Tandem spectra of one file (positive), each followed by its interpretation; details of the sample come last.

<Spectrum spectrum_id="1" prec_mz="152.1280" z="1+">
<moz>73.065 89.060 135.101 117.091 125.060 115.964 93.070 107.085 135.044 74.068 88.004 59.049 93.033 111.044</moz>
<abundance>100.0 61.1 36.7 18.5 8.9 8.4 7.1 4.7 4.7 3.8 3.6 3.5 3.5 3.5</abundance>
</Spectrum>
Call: Likely formula C6H14O3 ([M+NH4]+, ion C6H18NO3+). Class: Organooxygen compounds. Estimated probability 0.99. tR 10.0 min.
Annotated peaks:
  73.065 C4H9O+ loss of C2H9NO2
  89.060 C4H9O2+ loss of C2H9NO
  117.091 C6H13O2+ loss of H2O + NH3
  135.101 C6H15O3+ loss of NH3
Possible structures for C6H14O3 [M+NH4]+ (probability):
  2-(2-Ethoxyethoxy)ethanol, CCOCCOCCO 0.63
  other 0.37

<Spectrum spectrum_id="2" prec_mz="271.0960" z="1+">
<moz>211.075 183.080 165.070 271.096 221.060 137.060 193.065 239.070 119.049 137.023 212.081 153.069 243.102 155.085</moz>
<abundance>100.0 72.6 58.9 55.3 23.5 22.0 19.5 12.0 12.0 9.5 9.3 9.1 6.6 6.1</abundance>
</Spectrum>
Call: Composition C16H15O4+; not identified further. Estimated probability 1.00. tR 10.0 min.
Annotated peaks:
  119.049 C8H7O+
  137.023 C7H5O3+
  137.060 C8H9O2+
  153.069 C12H9+
  155.085 C12H11+
  165.070 C13H9+
  183.080 C13H11O+ loss of C3H4O3
  193.065 C14H9O+ loss of C2H6O3
  211.075 C14H11O2+ loss of C2H4O2
  221.060 C15H9O2+ loss of CH6O2
  239.070 C15H11O3+ loss of CH4O
  243.102 C15H15O3+ loss of CO
  271.096 precursor

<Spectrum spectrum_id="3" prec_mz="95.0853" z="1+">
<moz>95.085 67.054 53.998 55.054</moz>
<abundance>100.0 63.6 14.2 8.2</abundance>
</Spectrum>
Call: Composition C7H11+; not identified further. May be an in-source fragment. Estimated probability 0.99. tR 10.0 min.
Annotated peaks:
  55.054 C4H7+ loss of C3H4
  67.054 C5H7+ loss of C2H4
  95.085 precursor

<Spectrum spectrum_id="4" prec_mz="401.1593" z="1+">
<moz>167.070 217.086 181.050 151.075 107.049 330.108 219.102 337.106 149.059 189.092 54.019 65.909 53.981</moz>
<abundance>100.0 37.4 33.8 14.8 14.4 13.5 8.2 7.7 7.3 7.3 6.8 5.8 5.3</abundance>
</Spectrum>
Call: Tentative composition C22H25O7+. Estimated probability 0.76. tR 10.0 min.
Annotated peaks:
  107.049 C7H7O+
  149.059 C9H9O2+
  151.075 C9H11O2+
  167.070 C9H11O3+
  181.050 C9H9O4+
  189.092 C12H13O2+
  217.086 C13H13O3+
  219.102 C13H15O3+
  330.108 C18H18O6+•
  337.106 C20H17O5+ loss of C2H8O2

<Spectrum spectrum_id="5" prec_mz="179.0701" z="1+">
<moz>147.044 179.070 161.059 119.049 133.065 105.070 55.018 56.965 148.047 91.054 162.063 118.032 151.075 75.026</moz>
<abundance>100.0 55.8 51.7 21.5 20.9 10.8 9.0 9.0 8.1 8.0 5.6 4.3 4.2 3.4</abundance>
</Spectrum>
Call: [M+H]+, C10H10O3, COc1cc(C=CC=O)ccc1O, Coniferyl aldehyde [level 2]. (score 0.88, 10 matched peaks). tR 10.0 min.
Annotated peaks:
  55.018 C3H3O+
  91.054 C7H7+ benzyl/tropylium
  105.070 C8H9+ loss of C2H2O3
  119.049 C8H7O+ loss of C2H4O2
  133.065 C9H9O+ loss of CH2O2
  147.044 C9H7O2+ coumaroyl acylium
  151.075 C9H11O2+ loss of CO
  161.059 C10H9O2+ loss of H2O
  179.070 precursor

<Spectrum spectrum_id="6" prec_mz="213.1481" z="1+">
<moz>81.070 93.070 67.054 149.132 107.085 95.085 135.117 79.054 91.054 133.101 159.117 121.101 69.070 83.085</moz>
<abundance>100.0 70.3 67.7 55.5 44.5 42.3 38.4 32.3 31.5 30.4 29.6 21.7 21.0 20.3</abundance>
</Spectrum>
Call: Composition C12H21O3+; not identified further. Estimated probability 1.00. tR 10.0 min.
Annotated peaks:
  67.054 C5H7+
  69.070 C5H9+
  79.054 C6H7+
  81.070 C6H9+
  83.085 C6H11+
  91.054 C7H7+
  93.070 C7H9+
  95.085 C7H11+
  107.085 C8H11+
  121.101 C9H13+ loss of C3H8O3
  133.101 C10H13+ loss of C2H8O3
  135.117 C10H15+ loss of C2H6O3
  149.132 C11H17+ loss of CH2O2 + H2O
  159.117 C12H15+ loss of 3 H2O

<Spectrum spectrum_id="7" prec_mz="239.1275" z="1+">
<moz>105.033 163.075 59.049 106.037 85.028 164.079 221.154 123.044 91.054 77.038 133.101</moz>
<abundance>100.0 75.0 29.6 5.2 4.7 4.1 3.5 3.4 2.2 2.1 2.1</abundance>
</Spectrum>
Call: Likely formula C13H18O4 ([M+H]+, ion C13H19O4+). Estimated probability 0.95. tR 10.0 min.
Annotated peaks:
  59.049 C3H7O+
  85.028 C4H5O2+
  105.033 C7H5O+
  163.075 C10H11O2+ loss of C3H8O2

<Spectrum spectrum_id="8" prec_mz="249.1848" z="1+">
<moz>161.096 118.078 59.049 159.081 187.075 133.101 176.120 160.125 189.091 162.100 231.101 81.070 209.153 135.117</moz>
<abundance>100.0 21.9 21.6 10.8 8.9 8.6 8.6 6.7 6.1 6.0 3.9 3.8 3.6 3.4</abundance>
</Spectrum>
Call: Composition C16H25O2+; not identified further. May be an in-source fragment. Estimated probability 0.98. tR 10.0 min.
Annotated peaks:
  59.049 C3H7O+
  118.078 C9H10+•
  133.101 C10H13+
  161.096 C11H13O+ loss of C5H12O

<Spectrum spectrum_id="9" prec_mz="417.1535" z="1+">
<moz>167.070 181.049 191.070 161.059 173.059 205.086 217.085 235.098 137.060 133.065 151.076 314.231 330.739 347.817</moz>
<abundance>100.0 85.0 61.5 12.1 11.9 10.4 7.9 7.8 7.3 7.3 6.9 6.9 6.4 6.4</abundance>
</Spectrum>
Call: Composition C22H25O8+; not identified further. Estimated probability 1.00. tR 10.1 min.
Annotated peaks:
  133.065 C9H9O+
  137.060 C8H9O2+
  151.076 C9H11O2+
  161.059 C10H9O2+
  167.070 C9H11O3+
  173.059 C11H9O2+
  181.049 C9H9O4+
  191.070 C11H11O3+
  205.086 C12H13O3+
  217.085 C13H13O3+

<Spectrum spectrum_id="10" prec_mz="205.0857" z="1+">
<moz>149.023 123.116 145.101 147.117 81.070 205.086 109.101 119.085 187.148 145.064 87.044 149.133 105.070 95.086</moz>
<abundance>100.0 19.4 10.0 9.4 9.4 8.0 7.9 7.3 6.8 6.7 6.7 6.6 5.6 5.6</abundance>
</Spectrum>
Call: Composition C12H13O3+; not identified further. Estimated probability 0.97. tR 10.1 min.
Annotated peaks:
  81.070 C6H9+
  87.044 C4H7O2+
  105.070 C8H9+
  119.085 C9H11+ loss of C3H2O3
  145.064 C10H9O+ loss of C2H4O2
  149.023 C8H5O3+ loss of C4H8
  205.086 precursor
Possible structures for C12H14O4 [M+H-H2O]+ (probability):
  Monobutyl phthalate, CCCCOC(=O)c1ccccc1C(=O)O 0.10
  other 0.90

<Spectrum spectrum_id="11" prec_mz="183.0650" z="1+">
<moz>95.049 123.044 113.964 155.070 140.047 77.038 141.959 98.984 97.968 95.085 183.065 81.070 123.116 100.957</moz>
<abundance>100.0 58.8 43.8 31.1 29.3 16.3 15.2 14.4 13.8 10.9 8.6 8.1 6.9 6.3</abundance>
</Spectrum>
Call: Likely formula C9H10O4 ([M+H]+, ion C9H11O4+). Estimated probability 0.98. tR 10.1 min.
Annotated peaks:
  77.038 C6H5+
  81.070 C6H9+
  95.049 C6H7O+ loss of C3H4O3
  95.085 C7H11+ loss of C2O4
  123.044 C7H7O2+ loss of C2H4O2
  140.047 C7H8O3+•
  155.070 C8H11O3+ loss of CO
  183.065 precursor
Possible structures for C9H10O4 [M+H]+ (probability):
  Syringaldehyde, COc1cc(C=O)cc(OC)c1O 0.32
  other 0.68

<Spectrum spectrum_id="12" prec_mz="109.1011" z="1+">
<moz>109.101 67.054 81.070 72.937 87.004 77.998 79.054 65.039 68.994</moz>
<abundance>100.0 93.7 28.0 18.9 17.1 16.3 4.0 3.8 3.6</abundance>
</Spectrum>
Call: Composition C8H13+; not identified further. Estimated probability 1.00. tR 10.1 min.
Annotated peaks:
  65.039 C5H5+ loss of C3H8
  67.054 C5H7+ loss of C3H6
  79.054 C6H7+ loss of C2H6
  81.070 C6H9+ loss of C2H4
  109.101 precursor

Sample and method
Listed for the study as a whole: Bacteria, Fungi
MS platform: Q Exactive Plus
Sample metadata: method: reverse phase LC-MS/MS, Q Exactive Plus; extract: 50% methanol soak; material: wood shavings extract
Project: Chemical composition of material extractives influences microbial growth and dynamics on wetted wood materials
